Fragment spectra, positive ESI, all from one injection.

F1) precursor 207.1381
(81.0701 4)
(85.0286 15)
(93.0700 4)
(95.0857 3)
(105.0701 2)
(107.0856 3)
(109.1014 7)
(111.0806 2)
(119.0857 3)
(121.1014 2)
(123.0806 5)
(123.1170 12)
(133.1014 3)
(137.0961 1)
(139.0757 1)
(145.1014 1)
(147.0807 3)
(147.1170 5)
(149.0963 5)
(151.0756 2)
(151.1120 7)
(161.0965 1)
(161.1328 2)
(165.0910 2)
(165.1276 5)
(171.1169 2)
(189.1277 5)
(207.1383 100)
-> The ion is C13H19O2+. Retention time: 498 s.
Peak formulas, by exact mass: 81.0701 C6H9+; 85.0286 C4H5O2+; 93.0700 C7H9+; 95.0857 C7H11+; 105.0701 C8H9+; 107.0856 C8H11+; 109.1014 C8H13+ (C5H6O2 lost); 111.0806 C7H11O+ (C6H8O lost); 119.0857 C9H11+ (C4H8O2 lost); 121.1014 C9H13+ (C4H6O2 lost); 123.0806 C8H11O+ (C5H8O lost); 123.1170 C9H15+ (C4H4O2 lost); 133.1014 C10H13+ (C3H6O2 lost); 137.0961 C9H13O+ (C4H6O lost); 139.0757 C8H11O2+ (C5H8 lost); 145.1014 C11H13+ (C2H6O2 lost); 147.0807 C10H11O+ (C3H8O lost); 147.1170 C11H15+ (C2H4O2 lost); 149.0963 C10H13O+ (C3H6O lost); 151.0756 C9H11O2+ (C4H8 lost); 151.1120 C10H15O+ (C3H4O lost); 161.0965 C11H13O+ (C2H6O lost); 161.1328 C12H17+ (CH2O2 lost); 165.0910 C10H13O2+ (C3H6 lost); 165.1276 C11H17O+ (C2H2O lost); 171.1169 C13H15+ (2 H2O lost); 189.1277 C13H17O+ (H2O lost); 207.1383 precursor

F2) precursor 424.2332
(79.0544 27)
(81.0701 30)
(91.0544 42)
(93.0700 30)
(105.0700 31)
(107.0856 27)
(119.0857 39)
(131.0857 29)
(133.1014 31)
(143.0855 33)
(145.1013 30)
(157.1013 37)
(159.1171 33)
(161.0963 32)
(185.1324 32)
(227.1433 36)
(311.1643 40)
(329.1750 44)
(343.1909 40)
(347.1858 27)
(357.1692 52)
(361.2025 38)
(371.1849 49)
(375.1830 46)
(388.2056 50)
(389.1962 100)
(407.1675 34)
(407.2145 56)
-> C22H34NO7+; most likely C22H30O7 as [M+NH4]+. No structure assigned. Retention time: 482 s.
Peak formulas, by exact mass: 79.0544 C6H7+; 81.0701 C6H9+; 91.0544 C7H7+; 93.0700 C7H9+; 105.0700 C8H9+; 107.0856 C8H11+; 119.0857 C9H11+; 131.0857 C10H11+; 133.1014 C10H13+; 143.0855 C11H11+; 145.1013 C11H13+; 157.1013 C12H13+; 159.1171 C12H15+; 161.0963 C11H13O+; 185.1324 C14H17+; 227.1433 C16H19O+; 311.1643 C20H23O3+; 329.1750 C20H25O4+ (C2H9NO3 lost); 343.1909 C21H27O4+ (CH7NO3 lost); 347.1858 C20H27O5+ (C2H7NO2 lost); 357.1692 C21H25O5+ (CH9NO2 lost); 371.1849 C22H27O5+ (2 H2O + NH3 lost); 389.1962 C22H29O6+ (H2O + NH3 lost)

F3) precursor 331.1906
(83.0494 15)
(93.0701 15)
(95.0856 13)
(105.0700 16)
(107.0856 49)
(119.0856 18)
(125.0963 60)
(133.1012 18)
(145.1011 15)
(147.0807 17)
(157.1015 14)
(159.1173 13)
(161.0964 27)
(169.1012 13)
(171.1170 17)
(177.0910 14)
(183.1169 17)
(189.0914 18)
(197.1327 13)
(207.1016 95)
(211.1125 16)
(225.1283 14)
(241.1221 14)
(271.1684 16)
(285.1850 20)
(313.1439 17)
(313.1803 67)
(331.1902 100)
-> The ion is C20H27O4+. Retention time: 480 s.
Peak formulas, by exact mass: 83.0494 C5H7O+; 93.0701 C7H9+; 95.0856 C7H11+; 105.0700 C8H9+; 107.0856 C8H11+; 119.0856 C9H11+; 125.0963 C8H13O+; 133.1012 C10H13+; 145.1011 C11H13+; 147.0807 C10H11O+; 157.1015 C12H13+; 159.1173 C12H15+; 161.0964 C11H13O+; 169.1012 C13H13+; 171.1170 C13H15+; 177.0910 C11H13O2+; 183.1169 C14H15+; 189.0914 C12H13O2+; 197.1327 C15H17+; 207.1016 C12H15O3+; 211.1125 C15H15O+; 225.1283 C16H17O+; 241.1221 C16H17O2+ (C4H10O2 lost); 285.1850 C19H25O2+ (CH2O2 lost); 313.1803 C20H25O3+ (H2O lost); 331.1902 precursor

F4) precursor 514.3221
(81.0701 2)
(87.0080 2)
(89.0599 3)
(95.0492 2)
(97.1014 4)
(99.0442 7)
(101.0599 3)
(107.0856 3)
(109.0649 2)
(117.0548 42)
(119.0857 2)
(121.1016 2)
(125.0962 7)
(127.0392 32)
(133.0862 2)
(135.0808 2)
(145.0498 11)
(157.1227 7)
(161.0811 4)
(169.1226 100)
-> C23H48NO11+; most likely C23H44O11 as [M+NH4]+. No structure assigned. Retention time: 483 s.
Peak formulas, by exact mass: 99.0442 C5H7O2+; 117.0548 C5H9O3+; 125.0962 C8H13O+; 127.0392 C6H7O3+; 145.0498 C6H9O4+; 157.1227 C9H17O2+; 161.0811 C7H13O4+; 169.1226 C10H17O2+

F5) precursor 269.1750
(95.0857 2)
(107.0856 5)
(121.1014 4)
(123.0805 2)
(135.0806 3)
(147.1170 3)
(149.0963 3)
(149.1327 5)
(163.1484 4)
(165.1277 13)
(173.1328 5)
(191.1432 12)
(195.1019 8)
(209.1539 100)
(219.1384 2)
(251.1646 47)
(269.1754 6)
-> C15H25O4+; most likely C15H24O4 as [M+H]+. No structure assigned. Retention time: 488 s.
Peak formulas, by exact mass: 107.0856 C8H11+; 149.1327 C11H17+; 163.1484 C12H19+; 165.1277 C11H17O+; 173.1328 C13H17+ (C2H8O4 lost); 191.1432 C13H19O+ (C2H6O3 lost); 195.1019 C11H15O3+ (C4H10O lost); 209.1539 C13H21O2+ (C2H4O2 lost); 251.1646 C15H23O3+ (H2O lost); 269.1754 precursor

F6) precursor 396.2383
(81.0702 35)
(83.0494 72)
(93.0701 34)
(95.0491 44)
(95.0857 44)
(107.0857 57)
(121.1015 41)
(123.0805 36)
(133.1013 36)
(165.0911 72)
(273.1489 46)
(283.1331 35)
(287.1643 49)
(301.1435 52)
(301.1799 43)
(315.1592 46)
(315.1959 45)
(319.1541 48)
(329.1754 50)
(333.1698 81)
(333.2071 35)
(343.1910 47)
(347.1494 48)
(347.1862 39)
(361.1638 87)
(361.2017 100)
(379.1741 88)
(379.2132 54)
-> C21H34NO6+; most likely C21H30O6 as [M+NH4]+. No structure assigned. Retention time: 487 s.
Peak formulas, by exact mass: 81.0702 C6H9+; 83.0494 C5H7O+; 93.0701 C7H9+; 95.0491 C6H7O+; 95.0857 C7H11+; 107.0857 C8H11+; 121.1015 C9H13+; 123.0805 C8H11O+; 133.1013 C10H13+; 165.0911 C10H13O2+; 283.1331 C18H19O3+; 287.1643 C18H23O3+; 301.1435 C18H21O4+ (C3H13NO2 lost); 301.1799 C19H25O3+ (C2H9NO3 lost); 315.1592 C19H23O4+ (C2H11NO2 lost); 315.1959 C20H27O3+ (CH7NO3 lost); 319.1541 C18H23O5+ (C3H11NO lost); 329.1754 C20H25O4+ (CH9NO2 lost); 333.1698 C19H25O5+ (C2H9NO lost); 333.2071 C20H29O4+ (CH5NO2 lost); 343.1910 C21H27O4+ (2 H2O + NH3 lost); 347.1862 C20H27O5+ (CH7NO lost); 361.2017 C21H29O5+ (H2O + NH3 lost)

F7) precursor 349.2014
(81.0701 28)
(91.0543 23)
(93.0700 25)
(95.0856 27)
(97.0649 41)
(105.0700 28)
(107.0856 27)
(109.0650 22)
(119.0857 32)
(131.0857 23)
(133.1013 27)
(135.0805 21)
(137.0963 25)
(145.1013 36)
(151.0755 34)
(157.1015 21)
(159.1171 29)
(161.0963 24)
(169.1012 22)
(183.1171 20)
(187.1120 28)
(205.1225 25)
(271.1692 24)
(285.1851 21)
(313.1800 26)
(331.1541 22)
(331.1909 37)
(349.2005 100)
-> The ion is C20H29O5+. Retention time: 481 s.
Peak formulas, by exact mass: 81.0701 C6H9+; 91.0543 C7H7+; 93.0700 C7H9+; 95.0856 C7H11+; 97.0649 C6H9O+; 105.0700 C8H9+; 107.0856 C8H11+; 109.0650 C7H9O+; 119.0857 C9H11+; 131.0857 C10H11+; 133.1013 C10H13+; 135.0805 C9H11O+; 137.0963 C9H13O+; 145.1013 C11H13+; 151.0755 C9H11O2+; 157.1015 C12H13+; 159.1171 C12H15+; 161.0963 C11H13O+; 169.1012 C13H13+; 183.1171 C14H15+; 187.1120 C13H15O+; 205.1225 C13H17O2+; 271.1692 C18H23O2+ (C2H6O3 lost); 285.1851 C19H25O2+ (CH2O2 + H2O lost); 313.1800 C20H25O3+ (2 H2O lost); 331.1909 C20H27O4+ (H2O lost); 349.2005 precursor

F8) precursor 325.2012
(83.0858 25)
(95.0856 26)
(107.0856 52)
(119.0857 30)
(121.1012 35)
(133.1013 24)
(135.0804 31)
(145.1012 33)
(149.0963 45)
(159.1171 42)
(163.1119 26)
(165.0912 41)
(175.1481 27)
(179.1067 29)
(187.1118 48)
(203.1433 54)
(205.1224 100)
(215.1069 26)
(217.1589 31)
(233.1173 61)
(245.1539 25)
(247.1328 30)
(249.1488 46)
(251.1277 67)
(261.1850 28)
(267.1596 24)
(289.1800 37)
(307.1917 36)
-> The ion is C18H29O5+. Retention time: 494 s.
Peak formulas, by exact mass: 83.0858 C6H11+; 95.0856 C7H11+; 107.0856 C8H11+; 119.0857 C9H11+; 121.1012 C9H13+; 133.1013 C10H13+; 135.0804 C9H11O+; 145.1012 C11H13+; 149.0963 C10H13O+; 159.1171 C12H15+; 163.1119 C11H15O+; 165.0912 C10H13O2+; 175.1481 C13H19+; 179.1067 C11H15O2+; 203.1433 C14H19O+; 205.1224 C13H17O2+; 217.1589 C15H21O+; 245.1539 C16H21O2+ (C2H8O3 lost); 247.1328 C15H19O3+ (C3H10O2 lost); 249.1488 C15H21O3+ (C3H8O2 lost); 251.1277 C14H19O4+ (C4H10O lost); 261.1850 C17H25O2+ (CH2O2 + H2O lost); 267.1596 C15H23O4+ (C3H6O lost); 289.1800 C18H25O3+ (2 H2O lost); 307.1917 C18H27O4+ (H2O lost)

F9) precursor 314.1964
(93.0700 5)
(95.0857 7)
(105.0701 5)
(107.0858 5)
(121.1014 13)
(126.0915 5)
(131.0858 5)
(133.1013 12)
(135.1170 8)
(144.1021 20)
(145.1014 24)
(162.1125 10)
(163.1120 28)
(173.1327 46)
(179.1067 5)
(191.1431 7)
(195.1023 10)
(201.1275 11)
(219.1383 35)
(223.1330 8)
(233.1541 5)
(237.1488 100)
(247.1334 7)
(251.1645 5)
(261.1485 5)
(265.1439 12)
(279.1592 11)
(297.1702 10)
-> The ion is C16H28NO5+. Retention time: 495 s.
Peak formulas, by exact mass: 93.0700 C7H9+; 95.0857 C7H11+; 105.0701 C8H9+; 107.0858 C8H11+; 121.1014 C9H13+; 131.0858 C10H11+; 133.1013 C10H13+; 135.1170 C10H15+; 145.1014 C11H13+; 162.1125 C7H16NO3+; 163.1120 C11H15O+; 173.1327 C13H17+; 179.1067 C11H15O2+; 191.1431 C13H19O+; 195.1023 C11H15O3+; 201.1275 C14H17O+; 219.1383 C14H19O2+ (C2H9NO3 lost); 223.1330 C13H19O3+ (C3H9NO2 lost); 233.1541 C15H21O2+ (CH7NO3 lost); 237.1488 C14H21O3+ (C2H7NO2 lost); 247.1334 C15H19O3+ (CH9NO2 lost); 251.1645 C15H23O3+ (CH5NO2 lost); 261.1485 C16H21O3+ (2 H2O + NH3 lost); 265.1439 C15H21O4+ (CH7NO lost); 279.1592 C16H23O4+ (H2O + NH3 lost); 297.1702 C16H25O5+ (NH3 lost)

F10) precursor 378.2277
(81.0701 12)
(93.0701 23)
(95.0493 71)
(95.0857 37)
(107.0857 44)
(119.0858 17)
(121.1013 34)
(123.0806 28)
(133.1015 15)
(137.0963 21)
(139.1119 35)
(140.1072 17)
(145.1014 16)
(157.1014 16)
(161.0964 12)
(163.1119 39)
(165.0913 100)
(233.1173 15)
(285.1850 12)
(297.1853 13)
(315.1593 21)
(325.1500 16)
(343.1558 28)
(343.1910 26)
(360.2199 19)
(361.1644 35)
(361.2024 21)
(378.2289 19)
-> The ion is C21H32NO5+. Retention time: 485 s.
Peak formulas, by exact mass: 81.0701 C6H9+; 93.0701 C7H9+; 95.0493 C6H7O+; 95.0857 C7H11+; 107.0857 C8H11+; 119.0858 C9H11+; 121.1013 C9H13+; 123.0806 C8H11O+; 133.1015 C10H13+; 137.0963 C9H13O+; 139.1119 C9H15O+; 140.1072 C8H14NO+; 145.1014 C11H13+; 157.1014 C12H13+; 161.0964 C11H13O+; 163.1119 C11H15O+; 165.0913 C10H13O2+; 233.1173 C14H17O3+; 285.1850 C19H25O2+ (C2H7NO3 lost); 297.1853 C20H25O2+ (CH7NO3 lost); 315.1593 C19H23O4+ (C2H9NO lost); 343.1910 C21H27O4+ (H2O + NH3 lost); 361.2024 C21H29O5+ (NH3 lost); 378.2289 precursor

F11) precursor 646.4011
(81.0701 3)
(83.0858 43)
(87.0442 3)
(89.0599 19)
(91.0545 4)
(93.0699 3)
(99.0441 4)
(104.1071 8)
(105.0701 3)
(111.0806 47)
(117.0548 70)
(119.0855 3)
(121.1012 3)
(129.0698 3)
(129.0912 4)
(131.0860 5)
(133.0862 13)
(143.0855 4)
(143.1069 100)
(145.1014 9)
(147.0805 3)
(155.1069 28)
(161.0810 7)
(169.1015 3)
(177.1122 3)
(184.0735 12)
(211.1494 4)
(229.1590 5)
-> C29H60NO14+; most likely C29H56O14 as [M+NH4]+. No structure assigned. Likely class: Carboxylic acids and derivatives. Retention time: 497 s.
Peak formulas, by exact mass: 83.0858 C6H11+; 89.0599 C4H9O2+; 91.0545 C7H7+; 111.0806 C7H11O+; 117.0548 C5H9O3+; 129.0912 C7H13O2+; 131.0860 C10H11+; 133.0862 C6H13O3+; 143.1069 C8H15O2+; 145.1014 C11H13+; 155.1069 C9H15O2+; 161.0810 C7H13O4+; 184.0735 C9H12O4+•; 229.1590 C16H21O+

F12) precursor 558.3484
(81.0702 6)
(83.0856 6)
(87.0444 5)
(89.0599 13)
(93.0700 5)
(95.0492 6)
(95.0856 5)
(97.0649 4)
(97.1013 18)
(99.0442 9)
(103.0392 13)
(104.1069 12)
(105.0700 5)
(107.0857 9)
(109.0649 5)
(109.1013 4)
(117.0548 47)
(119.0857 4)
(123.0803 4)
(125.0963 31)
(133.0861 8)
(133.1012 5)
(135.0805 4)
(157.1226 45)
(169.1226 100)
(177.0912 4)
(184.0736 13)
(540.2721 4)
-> C25H52NO12+; most likely C25H48O12 as [M+NH4]+. No structure assigned. Likely class: Carboxylic acids and derivatives. Retention time: 485 s.
Peak formulas, by exact mass: 81.0702 C6H9+; 83.0856 C6H11+; 87.0444 C4H7O2+; 89.0599 C4H9O2+; 93.0700 C7H9+; 95.0492 C6H7O+; 95.0856 C7H11+; 97.0649 C6H9O+; 97.1013 C7H13+; 99.0442 C5H7O2+; 103.0392 C4H7O3+; 105.0700 C8H9+; 107.0857 C8H11+; 109.0649 C7H9O+; 109.1013 C8H13+; 117.0548 C5H9O3+; 119.0857 C9H11+; 123.0803 C8H11O+; 125.0963 C8H13O+; 133.0861 C6H13O3+; 133.1012 C10H13+; 135.0805 C9H11O+; 157.1226 C9H17O2+; 169.1226 C10H17O2+; 177.0912 C11H13O2+; 184.0736 C9H12O4+•

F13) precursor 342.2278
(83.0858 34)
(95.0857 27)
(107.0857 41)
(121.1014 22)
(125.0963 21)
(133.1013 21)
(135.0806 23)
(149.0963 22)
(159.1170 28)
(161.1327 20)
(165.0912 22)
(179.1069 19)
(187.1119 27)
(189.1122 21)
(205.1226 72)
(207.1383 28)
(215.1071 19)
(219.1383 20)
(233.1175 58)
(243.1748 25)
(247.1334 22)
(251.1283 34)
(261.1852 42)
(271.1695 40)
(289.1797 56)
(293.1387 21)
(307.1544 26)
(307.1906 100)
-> C18H32NO5+; most likely C18H28O5 as [M+NH4]+. No structure assigned. Retention time: 487 s.
Peak formulas, by exact mass: 83.0858 C6H11+; 95.0857 C7H11+; 107.0857 C8H11+; 121.1014 C9H13+; 125.0963 C8H13O+; 133.1013 C10H13+; 135.0806 C9H11O+; 149.0963 C10H13O+; 159.1170 C12H15+; 161.1327 C12H17+; 165.0912 C10H13O2+; 179.1069 C11H15O2+; 187.1119 C13H15O+; 189.1122 C9H17O4+; 207.1383 C13H19O2+; 243.1748 C17H23O+ (CH9NO4 lost); 247.1334 C15H19O3+ (C3H13NO2 lost); 261.1852 C17H25O2+ (CH7NO3 lost); 271.1695 C18H23O2+ (H9NO3 lost); 289.1797 C18H25O3+ (2 H2O + NH3 lost); 307.1906 C18H27O4+ (H2O + NH3 lost)

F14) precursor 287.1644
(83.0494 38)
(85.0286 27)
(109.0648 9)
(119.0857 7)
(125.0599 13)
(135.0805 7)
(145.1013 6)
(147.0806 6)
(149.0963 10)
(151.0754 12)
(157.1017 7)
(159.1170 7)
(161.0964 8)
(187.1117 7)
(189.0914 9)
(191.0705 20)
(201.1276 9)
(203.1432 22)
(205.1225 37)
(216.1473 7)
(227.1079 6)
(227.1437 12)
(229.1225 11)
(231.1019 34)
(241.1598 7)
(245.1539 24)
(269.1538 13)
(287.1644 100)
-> The ion is C18H23O3+. Retention time: 491 s.
Peak formulas, by exact mass: 83.0494 C5H7O+; 85.0286 C4H5O2+; 109.0648 C7H9O+; 119.0857 C9H11+; 125.0599 C7H9O2+; 135.0805 C9H11O+; 145.1013 C11H13+; 147.0806 C10H11O+; 149.0963 C10H13O+; 151.0754 C9H11O2+; 157.1017 C12H13+; 159.1170 C12H15+; 161.0964 C11H13O+; 187.1117 C13H15O+; 189.0914 C12H13O2+ (C6H10O lost); 191.0705 C11H11O3+ (C7H12 lost); 201.1276 C14H17O+ (C4H6O2 lost); 203.1432 C14H19O+ (C4H4O2 lost); 205.1225 C13H17O2+ (C5H6O lost); 227.1079 C15H15O2+ (C3H8O lost); 227.1437 C16H19O+ (C2H4O2 lost); 229.1225 C15H17O2+ (C3H6O lost); 231.1019 C14H15O3+ (C4H8 lost); 241.1598 C17H21O+ (CH2O2 lost); 245.1539 C16H21O2+ (C2H2O lost); 269.1538 C18H21O2+ (H2O lost); 287.1644 precursor

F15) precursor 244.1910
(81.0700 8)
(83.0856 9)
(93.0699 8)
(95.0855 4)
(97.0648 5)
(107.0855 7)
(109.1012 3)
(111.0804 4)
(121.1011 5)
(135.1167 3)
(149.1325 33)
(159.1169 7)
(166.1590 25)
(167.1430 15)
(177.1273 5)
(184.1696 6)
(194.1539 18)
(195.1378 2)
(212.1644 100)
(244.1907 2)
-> C13H26NO3+; most likely C13H25NO3 as [M+H]+. No structure assigned. Likely class: Fatty Acyls. Retention time: 488 s.
Peak formulas, by exact mass: 81.0700 C6H9+; 83.0856 C6H11+; 93.0699 C7H9+; 95.0855 C7H11+; 97.0648 C6H9O+; 107.0855 C8H11+; 111.0804 C7H11O+; 121.1011 C9H13+; 149.1325 C11H17+ (C2H9NO3 lost); 159.1169 C12H15+ (CH11NO3 lost); 166.1590 C11H20N+ (C2H6O3 lost); 167.1430 C11H19O+ (C2H7NO2 lost); 177.1273 C12H17O+ (CH9NO2 lost); 184.1696 C11H22NO+ (C2H4O2 lost); 194.1539 C12H20NO+ (CH6O2 lost); 212.1644 C12H22NO2+ (CH4O lost); 244.1907 precursor

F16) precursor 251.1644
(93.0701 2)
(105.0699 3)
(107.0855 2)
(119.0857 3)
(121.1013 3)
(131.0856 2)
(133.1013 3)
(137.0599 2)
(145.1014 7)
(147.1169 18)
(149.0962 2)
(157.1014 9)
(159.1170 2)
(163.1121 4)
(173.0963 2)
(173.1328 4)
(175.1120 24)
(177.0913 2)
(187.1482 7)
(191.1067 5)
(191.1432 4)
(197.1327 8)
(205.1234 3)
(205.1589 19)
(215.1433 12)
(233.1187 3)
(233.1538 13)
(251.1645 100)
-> C15H23O3+; most likely C15H22O3 as [M+H]+. No structure assigned. Retention time: 493 s.
Peak formulas, by exact mass: 93.0701 C7H9+; 105.0699 C8H9+; 107.0855 C8H11+; 119.0857 C9H11+; 121.1013 C9H13+; 131.0856 C10H11+; 133.1013 C10H13+; 137.0599 C8H9O2+; 145.1014 C11H13+; 147.1169 C11H15+; 149.0962 C10H13O+; 157.1014 C12H13+ (C3H10O3 lost); 159.1170 C12H15+ (C3H8O3 lost); 163.1121 C11H15O+ (C4H8O2 lost); 173.0963 C12H13O+ (C3H10O2 lost); 173.1328 C13H17+ (C2H6O3 lost); 175.1120 C12H15O+ (C3H8O2 lost); 177.0913 C11H13O2+ (C4H10O lost); 187.1482 C14H19+ (CH2O2 + H2O lost); 191.1067 C12H15O2+ (C3H8O lost); 191.1432 C13H19O+ (C2H4O2 lost); 197.1327 C15H17+ (3 H2O lost); 205.1234 C13H17O2+ (C2H6O lost); 205.1589 C14H21O+ (CH2O2 lost); 215.1433 C15H19O+ (2 H2O lost); 233.1538 C15H21O2+ (H2O lost); 251.1645 precursor

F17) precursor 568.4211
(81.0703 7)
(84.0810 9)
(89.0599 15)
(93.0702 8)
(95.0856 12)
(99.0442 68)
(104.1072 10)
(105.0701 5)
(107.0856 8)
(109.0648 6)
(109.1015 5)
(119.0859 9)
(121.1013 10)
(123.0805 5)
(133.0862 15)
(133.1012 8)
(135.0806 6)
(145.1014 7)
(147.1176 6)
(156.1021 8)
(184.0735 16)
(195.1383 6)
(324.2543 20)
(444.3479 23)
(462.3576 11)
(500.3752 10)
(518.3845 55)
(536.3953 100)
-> The ion is C32H58NO7+. Retention time: 496 s.
Peak formulas, by exact mass: 81.0703 C6H9+; 84.0810 C5H10N+; 93.0702 C7H9+; 95.0856 C7H11+; 99.0442 C5H7O2+; 104.1072 C5H14NO+; 105.0701 C8H9+; 107.0856 C8H11+; 109.0648 C7H9O+; 109.1015 C8H13+; 119.0859 C9H11+; 121.1013 C9H13+; 123.0805 C8H11O+; 133.1012 C10H13+; 135.0806 C9H11O+; 145.1014 C11H13+; 147.1176 C11H15+; 156.1021 C8H14NO2+; 184.0735 C9H12O4+•; 195.1383 C12H19O2+; 324.2543 C19H34NO3+; 462.3576 C28H48NO4+; 500.3752 C31H50NO4+ (CH8O3 lost); 518.3845 C31H52NO5+ (CH6O2 lost); 536.3953 C31H54NO6+ (CH4O lost)

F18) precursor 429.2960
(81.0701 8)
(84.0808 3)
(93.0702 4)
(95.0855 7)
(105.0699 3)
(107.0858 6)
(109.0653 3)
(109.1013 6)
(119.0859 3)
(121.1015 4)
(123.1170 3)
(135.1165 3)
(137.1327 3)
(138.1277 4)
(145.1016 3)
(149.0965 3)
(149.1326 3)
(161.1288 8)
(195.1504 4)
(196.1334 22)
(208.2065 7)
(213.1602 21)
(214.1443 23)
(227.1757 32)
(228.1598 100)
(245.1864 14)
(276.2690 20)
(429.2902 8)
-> C22H41N2O6+; most likely C22H40N2O6 as [M+H]+. No structure assigned. Likely class: Fatty Acyls. Retention time: 496 s.
Peak formulas, by exact mass: 81.0701 C6H9+; 93.0702 C7H9+; 95.0855 C7H11+; 107.0858 C8H11+; 109.1013 C8H13+; 121.1015 C9H13+; 161.1288 C7H17N2O2+; 196.1334 C11H18NO2+; 208.2065 C14H26N+; 213.1602 C11H21N2O2+; 214.1443 C11H20NO3+; 227.1757 C12H23N2O2+; 228.1598 C12H22NO3+; 245.1864 C12H25N2O3+; 276.2690 C19H34N+

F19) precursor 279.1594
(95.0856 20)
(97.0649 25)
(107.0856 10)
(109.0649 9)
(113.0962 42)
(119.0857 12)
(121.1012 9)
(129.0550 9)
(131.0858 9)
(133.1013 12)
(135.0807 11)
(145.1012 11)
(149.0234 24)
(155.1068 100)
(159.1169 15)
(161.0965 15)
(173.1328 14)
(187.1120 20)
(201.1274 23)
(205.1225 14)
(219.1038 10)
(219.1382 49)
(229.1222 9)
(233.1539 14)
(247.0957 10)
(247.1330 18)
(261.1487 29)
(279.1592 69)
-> The ion is C16H23O4+. Retention time: 483 s.
Peak formulas, by exact mass: 95.0856 C7H11+; 97.0649 C6H9O+; 107.0856 C8H11+; 109.0649 C7H9O+; 113.0962 C7H13O+; 119.0857 C9H11+; 121.1012 C9H13+; 129.0550 C6H9O3+; 131.0858 C10H11+; 133.1013 C10H13+; 135.0807 C9H11O+; 145.1012 C11H13+; 149.0234 C8H5O3+; 155.1068 C9H15O2+; 159.1169 C12H15+; 161.0965 C11H13O+; 173.1328 C13H17+; 187.1120 C13H15O+ (C3H8O3 lost); 201.1274 C14H17O+ (C2H6O3 lost); 205.1225 C13H17O2+ (C3H6O2 lost); 219.1382 C14H19O2+ (C2H4O2 lost); 229.1222 C15H17O2+ (CH6O2 lost); 233.1539 C15H21O2+ (CH2O2 lost); 247.1330 C15H19O3+ (CH4O lost); 261.1487 C16H21O3+ (H2O lost); 279.1592 precursor

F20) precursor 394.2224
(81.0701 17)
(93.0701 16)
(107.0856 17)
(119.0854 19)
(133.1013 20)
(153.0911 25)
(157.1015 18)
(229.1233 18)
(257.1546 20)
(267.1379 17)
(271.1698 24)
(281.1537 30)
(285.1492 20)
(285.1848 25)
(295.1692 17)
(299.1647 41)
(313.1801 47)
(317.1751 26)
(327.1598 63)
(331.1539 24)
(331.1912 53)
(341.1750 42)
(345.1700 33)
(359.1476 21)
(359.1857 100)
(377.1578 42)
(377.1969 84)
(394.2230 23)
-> C21H32NO6+; most likely C21H28O6 as [M+NH4]+. No structure assigned. Retention time: 483 s.
Peak formulas, by exact mass: 81.0701 C6H9+; 93.0701 C7H9+; 107.0856 C8H11+; 119.0854 C9H11+; 133.1013 C10H13+; 153.0911 C9H13O2+; 157.1015 C12H13+; 229.1233 C15H17O2+; 257.1546 C17H21O2+; 267.1379 C18H19O2+; 271.1698 C18H23O2+; 281.1537 C19H21O2+; 285.1492 C18H21O3+; 285.1848 C19H25O2+; 295.1692 C20H23O2+ (CH9NO4 lost); 299.1647 C19H23O3+ (C2H9NO3 lost); 313.1801 C20H25O3+ (CH7NO3 lost); 317.1751 C19H25O4+ (C2H7NO2 lost); 327.1598 C20H23O4+ (CH9NO2 lost); 331.1539 C19H23O5+ (C2H9NO lost); 331.1912 C20H27O4+ (CH5NO2 lost); 341.1750 C21H25O4+ (2 H2O + NH3 lost); 345.1700 C20H25O5+ (CH7NO lost); 359.1857 C21H27O5+ (H2O + NH3 lost); 377.1969 C21H29O6+ (NH3 lost); 394.2230 precursor

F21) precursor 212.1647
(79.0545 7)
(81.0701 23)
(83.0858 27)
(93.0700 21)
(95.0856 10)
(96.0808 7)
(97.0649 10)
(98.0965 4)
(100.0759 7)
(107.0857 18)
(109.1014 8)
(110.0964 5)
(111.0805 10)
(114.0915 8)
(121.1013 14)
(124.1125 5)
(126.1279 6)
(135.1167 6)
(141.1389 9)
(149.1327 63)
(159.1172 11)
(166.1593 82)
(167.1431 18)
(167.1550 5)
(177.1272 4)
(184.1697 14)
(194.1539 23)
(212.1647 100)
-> The ion is C12H22NO2+. Retention time: 490 s.
Peak formulas, by exact mass: 79.0545 C6H7+; 81.0701 C6H9+; 83.0858 C6H11+; 93.0700 C7H9+; 95.0856 C7H11+; 96.0808 C6H10N+; 97.0649 C6H9O+; 98.0965 C6H12N+; 100.0759 C5H10NO+; 107.0857 C8H11+; 109.1014 C8H13+; 110.0964 C7H12N+; 111.0805 C7H11O+; 114.0915 C6H12NO+ (C6H10O lost); 121.1013 C9H13+ (C3H9NO2 lost); 124.1125 C8H14N+ (C4H8O2 lost); 126.1279 C8H16N+ (C4H6O2 lost); 135.1167 C10H15+ (C2H7NO2 lost); 149.1327 C11H17+ (CH5NO2 lost); 159.1172 C12H15+ (2 H2O + NH3 lost); 166.1593 C11H20N+ (CH2O2 lost); 167.1431 C11H19O+ (CH3NO lost); 177.1272 C12H17O+ (H2O + NH3 lost); 184.1697 C11H22NO+ (CO lost); 194.1539 C12H20NO+ (H2O lost); 212.1647 precursor

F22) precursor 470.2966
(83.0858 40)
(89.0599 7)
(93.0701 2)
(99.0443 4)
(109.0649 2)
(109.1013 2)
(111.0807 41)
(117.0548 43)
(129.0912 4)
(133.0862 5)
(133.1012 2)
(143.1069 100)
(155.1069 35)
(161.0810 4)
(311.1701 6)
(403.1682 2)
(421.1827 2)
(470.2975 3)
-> C21H44NO10+; most likely C21H40O10 as [M+NH4]+. No structure assigned. Retention time: 492 s.
Peak formulas, by exact mass: 83.0858 C6H11+; 89.0599 C4H9O2+; 111.0807 C7H11O+; 117.0548 C5H9O3+; 133.0862 C6H13O3+; 143.1069 C8H15O2+; 155.1069 C9H15O2+; 311.1701 C13H27O8+; 470.2975 precursor

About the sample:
Source given for the study: Ocean Environmental Samples
MS platform: Q Exactive
Method: Q Exactive
Title: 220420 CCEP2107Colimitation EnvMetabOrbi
